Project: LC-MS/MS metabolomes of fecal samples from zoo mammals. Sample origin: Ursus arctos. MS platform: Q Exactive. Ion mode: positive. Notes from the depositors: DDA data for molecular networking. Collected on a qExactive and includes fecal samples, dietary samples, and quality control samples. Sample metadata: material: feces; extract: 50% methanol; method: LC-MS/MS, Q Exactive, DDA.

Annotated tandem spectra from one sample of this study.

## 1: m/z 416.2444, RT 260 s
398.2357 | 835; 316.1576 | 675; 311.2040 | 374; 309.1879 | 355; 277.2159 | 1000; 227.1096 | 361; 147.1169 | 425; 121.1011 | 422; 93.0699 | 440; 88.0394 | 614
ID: C21H38NO5S+; most likely C21H37NO5S as [M+H]+. No structure assigned.
Possible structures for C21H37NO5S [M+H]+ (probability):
CCCCCC(O)C(C=C=CCCCCCCCC(=O)O)SCC(N)C(=O)O (in silico) (0.10)
not listed (0.90)
Annotated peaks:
398.2357 C21H36NO4S+ (loss of H2O)
316.1576 C15H26NO4S+ (loss of C6H12O)
311.2040 C18H31O2S+ (loss of C3H7NO3)
309.1879 C18H29O2S+ (loss of C3H9NO3)
277.2159 C18H29O2+ (loss of C3H9NO3S)
227.1096 C12H19O2S+ (loss of C9H19NO3)
147.1169 C11H15+
121.1011 C9H13+
93.0699 C7H9+
88.0394 C3H6NO2+

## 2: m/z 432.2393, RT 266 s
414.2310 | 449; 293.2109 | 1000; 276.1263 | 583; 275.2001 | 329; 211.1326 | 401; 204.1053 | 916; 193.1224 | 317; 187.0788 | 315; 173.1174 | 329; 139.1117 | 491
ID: Ion formula probably C21H38NO6S+.
Annotated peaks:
414.2310 C21H36NO5S+ (loss of H2O)
293.2109 C18H29O3+ (loss of C3H9NO3S)
276.1263 C12H22NO4S+ (loss of C9H16O2)
275.2001 C18H27O2+ (loss of C3H11NO4S)
211.1326 C12H19O3+
204.1053 C9H18NO2S+
193.1224 C12H17O2+
187.0788 C9H15O2S+
173.1174 C9H17O3+
139.1117 C9H15O+

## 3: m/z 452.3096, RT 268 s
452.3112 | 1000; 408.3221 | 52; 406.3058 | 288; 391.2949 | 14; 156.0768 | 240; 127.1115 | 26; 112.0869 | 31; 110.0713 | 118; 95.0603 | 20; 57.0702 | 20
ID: C24H42N3O5+; most likely C24H41N3O5 as [M+H]+. No structure assigned. Likely class: Carboxylic acids and derivatives.
Possible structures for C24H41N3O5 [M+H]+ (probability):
O=C(O)CCCCCCCCCCCCCCCCC(=O)NC(Cc1cnc[nH]1)C(=O)O (in silico) (0.12)
O=C(CCCCCCCC1OC1CCCCCCCCO)NC(Cc1cnc[nH]1)C(=O)O (in silico) (0.04)
not listed (0.84)
Annotated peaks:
452.3112 C24H42N3O5+ precursor
408.3221 C23H42N3O3+ (loss of CO2)
406.3058 C23H40N3O3+ (loss of CH2O2)
391.2949 C23H39N2O3+ (loss of CH3NO2)
156.0768 C6H10N3O2+
127.1115 C8H15O+
112.0869 C5H10N3+
110.0713 C5H8N3+
95.0603 C5H7N2+
57.0702 C4H9+
